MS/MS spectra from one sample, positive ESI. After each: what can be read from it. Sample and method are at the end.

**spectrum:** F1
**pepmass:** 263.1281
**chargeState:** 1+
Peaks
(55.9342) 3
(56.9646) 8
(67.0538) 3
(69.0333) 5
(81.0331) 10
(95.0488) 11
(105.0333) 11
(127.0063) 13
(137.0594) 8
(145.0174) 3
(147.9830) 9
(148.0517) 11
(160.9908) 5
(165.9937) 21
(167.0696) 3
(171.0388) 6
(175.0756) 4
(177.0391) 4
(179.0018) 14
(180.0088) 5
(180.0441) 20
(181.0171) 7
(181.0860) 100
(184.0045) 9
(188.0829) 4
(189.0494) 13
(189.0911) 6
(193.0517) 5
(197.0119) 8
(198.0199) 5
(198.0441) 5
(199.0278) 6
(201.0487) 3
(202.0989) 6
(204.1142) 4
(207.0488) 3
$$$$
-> Ion formula C15H19O4+; adduct and structure open. It comes off at 436 s.
Fragment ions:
  m/z 69.0333 C4H5O+ (C11H14O3 lost)
  m/z 81.0331 C5H5O+ (C10H14O3 lost)
  m/z 95.0488 C6H7O+ (C9H12O3 lost)
  m/z 105.0333 C7H5O+ (C8H14O3 lost)
  m/z 137.0594 C8H9O2+ (C7H10O2 lost)
  m/z 148.0517 C9H8O2+•
  m/z 181.0860 C10H13O3+ (C5H6O lost)
  m/z 189.0911 C12H13O2+ (C3H6O2 lost)
Candidates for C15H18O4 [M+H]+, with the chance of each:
  2-[2-(3,4,5-trimethoxyphenyl)ethyl]furan, COc1cc(CCc2ccco2)cc(OC)c1OC, p=10%
  3-[2-(3,4,5-trimethoxyphenyl)ethyl]furan, COc1cc(CCc2ccoc2)cc(OC)c1OC, p=4%
  something else, p=86%

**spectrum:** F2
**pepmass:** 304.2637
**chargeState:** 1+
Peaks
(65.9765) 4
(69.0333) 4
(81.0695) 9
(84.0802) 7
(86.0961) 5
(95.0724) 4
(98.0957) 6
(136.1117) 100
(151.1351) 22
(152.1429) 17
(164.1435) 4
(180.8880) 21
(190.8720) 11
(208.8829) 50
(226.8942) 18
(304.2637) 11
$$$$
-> Ion formula C20H34NO+; adduct and structure open. It comes off at 437 s.
Fragment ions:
  m/z 81.0695 C6H9+
  m/z 84.0802 C5H10N+
  m/z 86.0961 C5H12N+
  m/z 98.0957 C6H12N+
  m/z 136.1117 C9H14N+ (C11H20O lost)
  m/z 152.1429 C10H18N+ (C10H16O lost)
  m/z 164.1435 C11H18N+ (C9H16O lost)
  m/z 304.2637 C20H34NO+ (precursor)

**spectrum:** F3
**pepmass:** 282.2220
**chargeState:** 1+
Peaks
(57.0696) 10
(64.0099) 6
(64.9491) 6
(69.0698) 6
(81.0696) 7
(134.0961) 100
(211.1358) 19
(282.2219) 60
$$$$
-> Ion formula C20H28N+; adduct and structure open. It comes off at 439 s.
Fragment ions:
  m/z 57.0696 C4H9+
  m/z 69.0698 C5H9+
  m/z 81.0696 C6H9+
  m/z 134.0961 C9H12N+ (C11H16 lost)
  m/z 211.1358 C15H17N+•
  m/z 282.2219 C20H28N+ (precursor)
Candidates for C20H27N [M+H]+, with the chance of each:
  DBDPA, CC(C)(C)c1ccc(Nc2ccc(C(C)(C)C)cc2)cc1, p=10%
  N-phenyl-4-(2,4,4-trimethylpentan-2-yl)aniline, CC(C)(C)CC(C)(C)c1ccc(Nc2ccccc2)cc1, p=5%
  something else, p=85%

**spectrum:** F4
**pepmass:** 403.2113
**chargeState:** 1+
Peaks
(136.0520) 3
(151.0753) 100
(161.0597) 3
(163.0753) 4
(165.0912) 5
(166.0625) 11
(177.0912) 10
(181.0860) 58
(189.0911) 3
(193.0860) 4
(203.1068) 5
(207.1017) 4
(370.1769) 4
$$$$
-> C23H31O6+; most likely C23H30O6 as [M+H]+. No structure assigned. It comes off at 440 s.
Fragment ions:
  m/z 151.0753 C9H11O2+
  m/z 163.0753 C10H11O2+
  m/z 165.0912 C10H13O2+
  m/z 166.0625 C9H10O3+•
  m/z 177.0912 C11H13O2+
  m/z 181.0860 C10H13O3+
  m/z 193.0860 C11H13O3+
  m/z 203.1068 C13H15O2+
  m/z 207.1017 C12H15O3+ (C11H16O3 lost)
Candidates, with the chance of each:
  COc1ccc(CC2COCC2Cc2cc(OC)c(OC)c(OC)c2)cc1OC as [M+H]+ (in silico), p=21%
  COc1ccc(CC(CO)C(CO)Cc2cc(OC)c(OC)c(OC)c2)cc1OC as [M+H-H2O]+, p=4%
  something else, p=75%

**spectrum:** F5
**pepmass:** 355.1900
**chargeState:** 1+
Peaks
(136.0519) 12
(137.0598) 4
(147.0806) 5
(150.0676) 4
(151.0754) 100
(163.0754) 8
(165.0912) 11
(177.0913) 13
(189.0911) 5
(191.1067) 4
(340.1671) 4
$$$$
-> Ion formula C22H27O4+; adduct and structure open. It comes off at 440 s.
Fragment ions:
  m/z 136.0519 C8H8O2+•
  m/z 137.0598 C8H9O2+
  m/z 147.0806 C10H11O+
  m/z 151.0754 C9H11O2+
  m/z 163.0754 C10H11O2+ (C12H16O2 lost)
  m/z 165.0912 C10H13O2+ (C12H14O2 lost)
  m/z 177.0913 C11H13O2+ (C11H14O2 lost)
  m/z 189.0911 C12H13O2+ (C10H14O2 lost)

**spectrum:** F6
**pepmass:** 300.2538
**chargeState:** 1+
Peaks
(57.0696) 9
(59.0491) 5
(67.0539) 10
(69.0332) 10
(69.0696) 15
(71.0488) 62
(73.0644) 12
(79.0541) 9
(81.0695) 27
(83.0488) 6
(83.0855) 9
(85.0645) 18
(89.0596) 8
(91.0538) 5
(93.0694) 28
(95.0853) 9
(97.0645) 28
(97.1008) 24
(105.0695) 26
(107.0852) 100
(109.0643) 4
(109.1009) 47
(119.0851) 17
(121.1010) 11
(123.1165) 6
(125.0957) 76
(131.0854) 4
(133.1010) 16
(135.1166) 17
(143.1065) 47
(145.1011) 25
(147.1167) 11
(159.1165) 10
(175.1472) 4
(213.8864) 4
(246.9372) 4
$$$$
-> C17H34NO3+; most likely C17H30O3 as [M+NH4]+. No structure assigned. It comes off at 441 s.
Fragment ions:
  m/z 57.0696 C4H9+
  m/z 59.0491 C3H7O+
  m/z 67.0539 C5H7+
  m/z 69.0332 C4H5O+
  m/z 69.0696 C5H9+
  m/z 71.0488 C4H7O+
  m/z 73.0644 C4H9O+
  m/z 79.0541 C6H7+
  m/z 81.0695 C6H9+
  m/z 83.0488 C5H7O+
  m/z 83.0855 C6H11+
  m/z 85.0645 C5H9O+
  m/z 91.0538 C7H7+
  m/z 93.0694 C7H9+
  m/z 95.0853 C7H11+
  m/z 97.0645 C6H9O+
  m/z 97.1008 C7H13+
  m/z 105.0695 C8H9+ (C9H25NO3 lost)
  m/z 107.0852 C8H11+ (C9H23NO3 lost)
  m/z 109.1009 C8H13+ (C9H21NO3 lost)
  m/z 119.0851 C9H11+ (C8H23NO3 lost)
  m/z 121.1010 C9H13+ (C8H21NO3 lost)
  m/z 123.1165 C9H15+ (C8H19NO3 lost)
  m/z 125.0957 C8H13O+ (C9H21NO2 lost)
  m/z 131.0854 C10H11+ (C7H23NO3 lost)
  m/z 133.1010 C10H13+ (C7H21NO3 lost)
  m/z 135.1166 C10H15+ (C7H19NO3 lost)
  m/z 143.1065 C8H15O2+ (C9H19NO lost)
  m/z 145.1011 C11H13+ (C6H21NO3 lost)
  m/z 147.1167 C11H15+ (C6H19NO3 lost)
  m/z 159.1165 C12H15+ (C5H19NO3 lost)

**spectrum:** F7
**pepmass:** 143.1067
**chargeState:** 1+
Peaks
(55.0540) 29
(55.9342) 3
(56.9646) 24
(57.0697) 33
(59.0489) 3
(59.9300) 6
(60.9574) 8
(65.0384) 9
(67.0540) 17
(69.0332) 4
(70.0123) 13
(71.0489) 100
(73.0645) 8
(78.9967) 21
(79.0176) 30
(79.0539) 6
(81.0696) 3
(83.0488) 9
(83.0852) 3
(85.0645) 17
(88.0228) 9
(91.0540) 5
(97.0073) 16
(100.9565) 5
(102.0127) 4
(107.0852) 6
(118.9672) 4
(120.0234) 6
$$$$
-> Ion formula C8H15O2+; adduct and structure open. It comes off at 442 s.
Fragment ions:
  m/z 55.0540 C4H7+ (C4H8O2 lost)
  m/z 57.0697 C4H9+ (C4H6O2 lost)
  m/z 65.0384 C5H5+ (C3H10O2 lost)
  m/z 67.0540 C5H7+ (C3H8O2 lost)
  m/z 71.0489 C4H7O+ (C4H8O lost)
  m/z 73.0645 C4H9O+ (C4H6O lost)
  m/z 79.0539 C6H7+ (C2H8O2 lost)
  m/z 83.0488 C5H7O+ (C3H8O lost)
  m/z 85.0645 C5H9O+ (C3H6O lost)
  m/z 91.0540 C7H7+ (CH8O2 lost)
  m/z 107.0852 C8H11+ (2 H2O lost)

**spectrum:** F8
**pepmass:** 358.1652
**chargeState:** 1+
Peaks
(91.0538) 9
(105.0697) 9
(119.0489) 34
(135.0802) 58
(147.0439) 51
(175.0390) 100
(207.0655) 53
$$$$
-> Ion formula C20H24NO5+; adduct and structure open. It comes off at 446 s.
Fragment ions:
  m/z 91.0538 C7H7+
  m/z 105.0697 C8H9+
  m/z 119.0489 C8H7O+
  m/z 135.0802 C9H11O+
  m/z 147.0439 C9H7O2+
  m/z 175.0390 C10H7O3+ (C10H17NO2 lost)
  m/z 207.0655 C11H11O4+ (C9H13NO lost)

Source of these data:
Species: Piper nigrum
Study design: Test dataset for a metabolomics workshop on feature-based molecular networking. Extracts of three Piper species were analysed by untargeted LC-MS/MS with blanks and system suitability runs.
Method: Orbitrap ID-X, LC-MS/MS
Dataset: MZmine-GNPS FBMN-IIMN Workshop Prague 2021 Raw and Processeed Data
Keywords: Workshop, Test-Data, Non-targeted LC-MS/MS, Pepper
